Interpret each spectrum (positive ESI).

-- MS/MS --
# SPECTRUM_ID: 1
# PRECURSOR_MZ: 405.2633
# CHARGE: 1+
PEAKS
80.962 <5>,
81.071 <7> C6H9+,
83.086 <6> C6H11+,
91.055 <9> C7H7+,
93.070 <6> C7H9+,
95.086 <14> C7H11+,
109.101 <87> C8H13+,
113.096 <47> C7H13O+,
119.086 <7> C9H11+,
127.112 <100> C8H15O+,
149.023 <88> C8H5O3+,
167.086 <12> C13H11+,
196.030 <5>,
229.004 <6>,
288.022 <7>,
305.032 <32>,
306.033 <39>,
330.921 <5>,
381.979 <6>,
382.062 <7>
Ion C24H37O5+, likely [M+H]+ of C24H36O5; structure open. Likely class: Benzene and substituted derivatives. Retention 11.0 min.

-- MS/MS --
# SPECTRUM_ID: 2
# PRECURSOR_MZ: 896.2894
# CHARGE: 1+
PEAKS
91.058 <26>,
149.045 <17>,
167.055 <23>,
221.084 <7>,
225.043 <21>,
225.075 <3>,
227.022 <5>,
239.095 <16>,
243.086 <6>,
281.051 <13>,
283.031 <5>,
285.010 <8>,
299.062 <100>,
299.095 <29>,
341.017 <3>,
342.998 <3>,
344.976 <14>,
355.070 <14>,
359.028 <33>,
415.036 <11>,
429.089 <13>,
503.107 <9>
Unknown. Retention 11.0 min.

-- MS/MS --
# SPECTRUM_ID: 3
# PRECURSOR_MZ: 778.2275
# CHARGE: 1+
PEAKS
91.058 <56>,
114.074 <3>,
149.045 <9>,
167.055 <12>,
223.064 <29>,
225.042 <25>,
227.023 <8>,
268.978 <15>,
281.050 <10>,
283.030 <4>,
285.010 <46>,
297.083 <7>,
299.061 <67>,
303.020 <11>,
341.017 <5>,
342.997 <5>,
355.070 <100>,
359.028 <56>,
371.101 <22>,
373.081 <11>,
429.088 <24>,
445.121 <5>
No annotation. Retention 11.7 min.

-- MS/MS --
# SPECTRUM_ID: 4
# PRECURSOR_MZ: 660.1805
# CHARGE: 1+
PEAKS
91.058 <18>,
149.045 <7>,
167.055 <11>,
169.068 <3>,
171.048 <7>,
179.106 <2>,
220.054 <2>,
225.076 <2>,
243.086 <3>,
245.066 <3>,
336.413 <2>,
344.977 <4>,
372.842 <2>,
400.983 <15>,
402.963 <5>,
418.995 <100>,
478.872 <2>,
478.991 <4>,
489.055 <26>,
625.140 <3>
Unknown. Retention 11.4 min.

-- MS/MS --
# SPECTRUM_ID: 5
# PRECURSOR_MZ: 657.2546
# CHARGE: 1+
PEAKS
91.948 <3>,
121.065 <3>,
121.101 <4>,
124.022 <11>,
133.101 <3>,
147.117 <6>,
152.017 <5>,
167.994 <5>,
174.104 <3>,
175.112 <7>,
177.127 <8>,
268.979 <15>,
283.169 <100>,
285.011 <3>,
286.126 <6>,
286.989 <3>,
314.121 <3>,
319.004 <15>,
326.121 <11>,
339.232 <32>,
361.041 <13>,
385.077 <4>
Unknown. Retention 11.2 min.

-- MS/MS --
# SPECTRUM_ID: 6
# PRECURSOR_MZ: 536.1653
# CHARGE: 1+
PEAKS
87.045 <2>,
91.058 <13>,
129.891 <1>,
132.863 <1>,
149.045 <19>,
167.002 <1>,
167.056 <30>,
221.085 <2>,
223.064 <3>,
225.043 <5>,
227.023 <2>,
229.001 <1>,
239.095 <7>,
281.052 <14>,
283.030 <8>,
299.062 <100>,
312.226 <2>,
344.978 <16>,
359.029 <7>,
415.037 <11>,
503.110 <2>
Unknown. Retention 11.9 min.

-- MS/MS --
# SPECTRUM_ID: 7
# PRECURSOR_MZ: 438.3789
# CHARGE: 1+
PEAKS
83.086 <3>,
85.102 <32> C6H13+,
87.045 <2>,
89.060 <100>,
97.102 <3>,
99.117 <3>,
107.071 <2>,
111.117 <3>,
113.133 <2>,
117.091 <2>,
125.133 <2>,
133.086 <68>,
149.023 <4>,
151.097 <6> C6H15O4+,
167.994 <1>,
177.112 <12>,
195.123 <5> C8H19O5+,
221.138 <1>,
239.149 <42> C10H23O6+,
271.264 <2>,
315.290 <2>,
421.353 <34> C23H49O6+ (NH3 lost)
Ion C23H52NO6+, likely [M+NH4]+ of C23H48O6; structure open. Likely class: Organooxygen compounds. Retention 10.8 min.
Structure candidates for C23H48O6 [M+NH4]+, most likely first: 2-[2-[2-[2-(2-tridecoxyethoxy)ethoxy]ethoxy]ethoxy]ethanol, CCCCCCCCCCCCCOCCOCCOCCOCCOCCO, p=0.30 | something else, p=0.70

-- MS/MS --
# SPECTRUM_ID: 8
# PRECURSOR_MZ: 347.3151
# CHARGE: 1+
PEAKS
83.086 <2>,
85.102 <17> C6H13+,
89.060 <100>,
97.102 <2>,
107.071 <4>,
133.086 <19>,
151.097 <27> C6H15O4+,
327.933 <1>
Composition C20H43O4+; not identified further. Likely class: Organooxygen compounds. Retention 11.3 min.

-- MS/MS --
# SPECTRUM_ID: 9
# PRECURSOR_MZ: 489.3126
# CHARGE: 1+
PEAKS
80.949 <1>,
90.977 <1>,
189.032 <2>,
191.789 <1>,
265.062 <54> C13H14O4P+,
294.766 <1>,
321.125 <53> C17H22O4P+,
333.109 <1>,
352.795 <1>,
353.174 <3>,
367.407 <1>,
377.188 <100> C21H30O4P+,
384.237 <1>,
395.196 <1>,
433.250 <27> C25H38O4P+ (C4H8 lost),
489.314 <3> C29H46O4P+ precursor
Ion C29H46O4P+, likely [M+H]+ of C29H45O4P; structure open. Likely class: Organic phosphoric acids and derivatives. Retention 11.9 min.
Structure candidates for C29H45O4P [M+H]+, most likely first: bis(2,4-ditert-butylphenyl) methyl phosphate, COP(=O)(Oc1ccc(C(C)(C)C)cc1C(C)(C)C)Oc1ccc(C(C)(C)C)cc1C(C)(C)C, p=0.30 | Cc1cc(C(C)(C)C)c(OP(=O)(O)Oc2ccc(C(C)(C)C)cc2C(C)(C)C)c(C(C)(C)C)c1 (in silico), p=0.08 | something else, p=0.62

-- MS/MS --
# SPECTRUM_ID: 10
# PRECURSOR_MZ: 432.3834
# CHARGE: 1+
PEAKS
81.070 <10> C6H9+,
83.086 <4>,
91.055 <9> C7H7+,
93.070 <100> C7H9+,
95.050 <4>,
95.086 <2>,
97.102 <4>,
98.097 <15> C6H12N+,
105.070 <7> C8H9+,
107.086 <9> C8H11+,
109.101 <5> C8H13+,
110.097 <18> C7H12N+,
125.096 <3>,
133.101 <93> C10H13+,
150.128 <16> C10H16N+,
151.112 <62> C10H15O+,
168.138 <35> C10H18NO+,
247.242 <5> C18H31+,
265.252 <5> C18H33O+,
282.279 <17> C18H36NO+,
362.341 <3>,
432.383 <6> C28H50NO2+ precursor
Ion C28H50NO2+, likely [M+H]+ of C28H49NO2; structure open. Retention 11.7 min.

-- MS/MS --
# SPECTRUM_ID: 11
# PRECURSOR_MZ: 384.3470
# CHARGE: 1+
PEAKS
81.070 <18> C6H9+,
83.086 <24> C6H11+,
93.070 <6> C7H9+,
95.086 <19> C7H11+,
97.065 <7> C6H9O+,
97.102 <30> C7H13+,
100.076 <9> C5H10NO+,
107.086 <8> C8H11+,
109.101 <16> C8H13+,
111.081 <8> C7H11O+,
111.117 <14> C8H15+,
114.092 <9> C6H12NO+,
121.101 <12> C9H13+,
123.117 <8> C9H15+,
125.096 <7> C8H13O+,
128.107 <6> C7H14NO+,
135.117 <18> C10H15+,
149.132 <15> C11H17+,
163.149 <11> C12H19+,
303.304 <21> C22H39+ (CH7NO3 lost),
321.315 <36> C22H41O+ (CH5NO2 lost),
338.342 <100> C22H44NO+ (CH2O2 lost)
Ion C23H46NO3+, likely [M+H]+ of C23H45NO3; structure open. Retention 11.5 min.
Structure candidates for C23H45NO3 [M+H]+, most likely first: 23-amino-23-oxotricosanoic acid, NC(=O)CCCCCCCCCCCCCCCCCCCCCC(=O)O, p=0.14 | something else, p=0.86

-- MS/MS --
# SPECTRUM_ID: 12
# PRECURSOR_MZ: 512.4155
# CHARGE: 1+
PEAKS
75.087 <2>,
83.086 <3>,
85.102 <17> C6H13+,
87.045 <4> C4H7O2+,
89.060 <100> C4H9O2+,
99.896 <2>,
111.117 <4> C8H15+,
117.091 <6> C6H13O2+,
129.006 <3>,
133.086 <49> C6H13O3+,
177.112 <12> C8H17O4+,
215.839 <3>,
221.138 <4>,
257.247 <7> C16H33O2+,
301.274 <3>,
327.201 <8> C14H31O8+,
495.389 <12> C26H55O8+ (NH3 lost)
Ion C26H58NO8+, likely [M+NH4]+ of C26H54O8; structure open. Likely class: Organooxygen compounds. Retention 11.5 min.
Structure candidates for C26H54O8 [M+NH4]+, most likely first: Dodecylheptaglycol, CCCCCCCCCCCCOCCOCCOCCOCCOCCOCCOCCO, p=0.30 | something else, p=0.70

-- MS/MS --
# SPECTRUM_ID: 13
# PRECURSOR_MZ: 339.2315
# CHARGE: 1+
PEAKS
105.070 <2>,
119.086 <3>,
121.065 <1>,
121.101 <8> C9H13+,
133.101 <5> C10H13+,
147.117 <11> C11H15+,
175.112 <10> C12H15O+,
283.169 <100> C19H23O2+ (C4H8 lost),
339.232 <14> C23H31O2+ precursor
Composition C23H31O2+; not identified further. Retention 11.0 min.

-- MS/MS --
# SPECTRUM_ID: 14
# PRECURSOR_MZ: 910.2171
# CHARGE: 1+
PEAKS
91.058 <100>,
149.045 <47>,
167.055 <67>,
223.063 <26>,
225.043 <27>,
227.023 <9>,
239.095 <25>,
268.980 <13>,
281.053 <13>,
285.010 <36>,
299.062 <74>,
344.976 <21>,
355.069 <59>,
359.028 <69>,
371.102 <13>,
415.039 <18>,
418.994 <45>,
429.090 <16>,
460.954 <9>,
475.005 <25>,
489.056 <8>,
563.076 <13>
Unassigned. Retention 11.5 min.

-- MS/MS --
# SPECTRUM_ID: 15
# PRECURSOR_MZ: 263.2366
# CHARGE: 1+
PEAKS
79.055 <12> C6H7+,
81.070 <59> C6H9+,
83.086 <7> C6H11+,
93.070 <15> C7H9+,
95.086 <53> C7H11+,
97.101 <7> C7H13+,
107.086 <12> C8H11+,
109.101 <41> C8H13+,
119.086 <9> C9H11+,
121.101 <12> C9H13+,
123.117 <20> C9H15+,
133.101 <16> C10H13+,
135.117 <14> C10H15+,
137.133 <7> C10H17+,
147.117 <10> C11H15+,
149.132 <9> C11H17+,
151.149 <8> C11H19+,
161.132 <11> C12H17+,
165.164 <6> C12H21+ (C6H10O lost),
175.148 <10> C13H19+ (C5H12O lost),
245.227 <39> C18H29+ (H2O lost),
263.237 <100> C18H31O+ precursor
Composition C18H31O+; not identified further. Likely class: Fatty Acyls. Retention 10.9 min.

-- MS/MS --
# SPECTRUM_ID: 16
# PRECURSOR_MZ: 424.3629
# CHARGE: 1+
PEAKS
83.086 <2>,
85.102 <18> C6H13+,
87.045 <2>,
89.060 <100>,
97.102 <4>,
99.118 <2>,
104.077 <2>,
107.071 <3>,
111.118 <3>,
117.091 <3>,
133.086 <48>,
139.857 <1>,
151.097 <4>,
177.112 <7>,
195.123 <3>,
234.781 <1>,
239.149 <18> C10H23O6+,
257.248 <4>,
363.312 <2>,
386.036 <2>,
407.336 <23> C22H47O6+ (NH3 lost)
[M+NH4]+ of C22H46O6: Laureth-5, CCCCCCCCCCCCOCCOCCOCCOCCOCCO, or an isomer much like it. Likely class: Organooxygen compounds. Retention 11.4 min.
Structure candidates for C22H46O6 [M+NH4]+, most likely first: Laureth-5, CCCCCCCCCCCCOCCOCCOCCOCCOCCO, p=0.41 | something else, p=0.59

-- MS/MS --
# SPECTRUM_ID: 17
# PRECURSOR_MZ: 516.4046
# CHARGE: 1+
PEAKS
97.102 <7> C7H13+,
99.081 <3>,
111.081 <6> C7H11O+,
125.096 <7> C8H13O+,
135.081 <7> C9H11O+,
139.075 <100> C8H11O2+,
153.091 <35> C9H13O2+,
181.122 <15> C11H17O2+,
195.138 <73> C12H19O2+,
199.097 <6> C10H15O4+,
219.139 <4> C14H19O2+,
233.190 <3>,
247.206 <3>,
251.201 <41> C16H27O2+,
275.128 <12> C16H19O4+,
275.201 <3>,
293.212 <3>,
387.253 <8> C24H35O4+,
425.305 <3>,
481.367 <10> C32H49O3+ (H2O + NH3 lost),
499.378 <13> C32H51O4+ (NH3 lost),
516.405 <5> C32H54NO4+ precursor
Tentative composition C32H54NO4+. Retention 11.7 min.

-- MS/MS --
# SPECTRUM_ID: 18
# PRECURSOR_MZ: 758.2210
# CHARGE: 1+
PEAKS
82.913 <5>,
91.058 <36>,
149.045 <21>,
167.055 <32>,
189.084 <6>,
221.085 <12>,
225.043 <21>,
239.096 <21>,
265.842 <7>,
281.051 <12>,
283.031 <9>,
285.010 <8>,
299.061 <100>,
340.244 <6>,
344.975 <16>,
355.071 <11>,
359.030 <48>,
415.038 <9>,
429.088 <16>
Not annotated. Retention 11.7 min.

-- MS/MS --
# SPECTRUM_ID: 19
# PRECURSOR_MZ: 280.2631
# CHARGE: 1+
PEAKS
81.070 <90> C6H9+,
83.086 <47> C6H11+,
93.070 <22> C7H9+,
95.086 <100> C7H11+,
97.102 <38> C7H13+,
107.086 <22> C8H11+,
109.101 <66> C8H13+,
114.092 <19> C6H12NO+,
119.086 <22> C9H11+,
121.101 <30> C9H13+,
123.117 <33> C9H15+,
133.101 <33> C10H13+,
135.117 <25> C10H15+,
137.132 <17> C10H17+,
147.117 <27> C11H15+,
149.132 <21> C11H17+,
161.132 <26>,
163.148 <18> C12H19+,
175.148 <18>,
245.226 <71> C18H29+ (H2O + NH3 lost),
263.237 <83> C18H31O+ (NH3 lost),
280.263 <52> C18H34NO+ precursor
Composition C18H34NO+; not identified further. Likely class: Fatty Acyls. Retention 10.9 min.

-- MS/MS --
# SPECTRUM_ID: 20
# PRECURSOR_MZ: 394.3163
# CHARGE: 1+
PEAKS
85.102 <17> C6H13+,
87.045 <5> C4H7O2+,
89.060 <61> C4H9O2+,
97.102 <2>,
103.039 <2>,
103.076 <3>,
107.071 <4> C4H11O3+,
117.055 <100> C5H9O3+,
117.091 <2>,
133.086 <29> C6H13O3+,
147.102 <2>,
149.023 <16>,
151.096 <4> C6H15O4+,
161.081 <3>,
163.096 <6> C7H15O4+,
177.112 <6> C8H17O4+,
195.123 <38> C8H19O5+,
223.117 <15> C9H19O6+,
243.231 <3>,
247.096 <2>,
377.290 <2>,
377.327 <19>
Ion C20H44NO6+, likely [M+NH4]+ of C20H40O6; structure open. Likely class: Carboxylic acids and derivatives. Retention 11.0 min.
Structure candidates for C20H40O6 [M+NH4]+, most likely first: CCCCCCCCCCCOCCOCCOCCOCC(=O)OC (in silico), p=0.12 | something else, p=0.88

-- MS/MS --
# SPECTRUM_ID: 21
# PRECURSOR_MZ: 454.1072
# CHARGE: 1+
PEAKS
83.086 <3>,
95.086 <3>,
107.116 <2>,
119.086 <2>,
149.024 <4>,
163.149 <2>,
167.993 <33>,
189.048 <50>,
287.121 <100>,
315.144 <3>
No annotation. Retention 11.1 min.

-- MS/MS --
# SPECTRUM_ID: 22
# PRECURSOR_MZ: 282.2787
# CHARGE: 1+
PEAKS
81.070 <20> C6H9+,
83.086 <29> C6H11+,
93.070 <9> C7H9+,
95.086 <21> C7H11+,
97.065 <8> C6H9O+,
97.102 <29> C7H13+,
100.076 <12> C5H10NO+,
107.086 <10> C8H11+,
109.101 <12> C8H13+,
111.081 <12> C7H11O+,
111.117 <13> C8H15+,
114.092 <15> C6H12NO+,
121.101 <16> C9H13+,
125.096 <7> C8H13O+,
128.107 <10> C7H14NO+,
135.117 <17> C10H15+,
142.123 <7> C8H16NO+,
149.132 <14> C11H17+,
163.148 <8>,
247.242 <25> C18H31+ (H2O + NH3 lost),
265.252 <21> C18H33O+ (NH3 lost),
282.279 <100> C18H36NO+ precursor
Lipid FA 18:1 amide (C18H35NO, [M+H]+), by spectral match. Class: fatty acid amide. Retention 11.3 min.

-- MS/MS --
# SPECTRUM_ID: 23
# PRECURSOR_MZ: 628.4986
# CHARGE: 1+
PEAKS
83.086 <4> C6H11+,
85.102 <15> C6H13+,
87.045 <6> C4H7O2+,
89.060 <100> C4H9O2+,
97.102 <5> C7H13+,
99.117 <1> C7H15+,
107.071 <1> C4H11O3+,
111.117 <3> C8H15+,
117.091 <7> C6H13O2+,
125.132 <1> C9H17+,
131.070 <2> C6H11O3+,
133.086 <53> C6H13O3+,
161.117 <1> C8H17O3+,
177.112 <14> C8H17O4+,
221.138 <3> C10H21O5+,
241.252 <1> C16H33O+,
283.175 <2> C12H27O7+,
285.279 <6> C18H37O2+,
329.305 <3> C20H41O3+,
415.254 <3> C18H39O10+,
611.472 <6> C32H67O10+ (NH3 lost),
628.501 <2> C32H70NO10+ precursor
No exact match. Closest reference: Polidocanol, CCCCCCCCCCCCOCCOCCOCCOCCOCCOCCOCCOCCOCCO ([M+NH4]+ 600.4681), shifted by +28.0313 (+C2H4). Formula C32H66O10, [M+NH4]+. Suggests C2H4 more (chain two carbons longer, or two methyls). The scaffold is a hypothesis. Retention 11.2 min.

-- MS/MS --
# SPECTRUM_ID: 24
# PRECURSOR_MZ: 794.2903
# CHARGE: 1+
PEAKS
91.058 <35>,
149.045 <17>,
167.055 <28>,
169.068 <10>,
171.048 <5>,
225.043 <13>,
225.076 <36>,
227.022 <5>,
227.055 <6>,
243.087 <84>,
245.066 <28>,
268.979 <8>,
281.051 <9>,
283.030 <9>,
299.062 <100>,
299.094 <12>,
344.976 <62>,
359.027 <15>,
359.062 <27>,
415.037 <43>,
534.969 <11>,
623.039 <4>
Not annotated. Retention 11.7 min.

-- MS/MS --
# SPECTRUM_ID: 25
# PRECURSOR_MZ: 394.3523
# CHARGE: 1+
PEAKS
83.086 <2>,
85.065 <2>,
85.102 <25> C6H13+,
87.045 <2>,
89.060 <100>,
97.102 <2>,
99.117 <2>,
107.071 <7> C4H11O3+,
113.133 <1>,
117.055 <6> C5H9O3+,
133.086 <54>,
149.024 <3>,
151.096 <8> C6H15O4+,
167.994 <3>,
177.112 <12>,
195.123 <85> C8H19O5+,
223.118 <2>,
243.232 <2>,
246.918 <2>,
349.295 <19> C19H41O5+ (C2H7N lost),
377.326 <20> C21H45O5+ (NH3 lost),
394.352 <3> C21H48NO5+ precursor
Ion C21H48NO5+, likely [M+NH4]+ of C21H44O5; structure open. Likely class: Organooxygen compounds. Retention 10.9 min.
Structure candidates for C21H44O5 [M+NH4]+, most likely first: 2-[2-[2-(2-tridecoxyethoxy)ethoxy]ethoxy]ethanol, CCCCCCCCCCCCCOCCOCCOCCOCCO, p=0.13 | 2-[2-[2-(2-tridecan-7-yloxyethoxy)ethoxy]ethoxy]ethanol, CCCCCCC(CCCCCC)OCCOCCOCCOCCO, p=0.06 | CCCCCCCCCCCC(C)OCCOCCOCCOCCO (in silico), p=0.04 | something else, p=0.77

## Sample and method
Source given for the study: environmental samples
Acquired on: Q Exactive
This injection: depth (m): 10; material: seawater dissolved organic matter; setting: reef; method: C18 reverse phase, Q Exactive; extract: solid phase extraction (PPL), methanol elution
Project: DOM samples from Aruba 2019
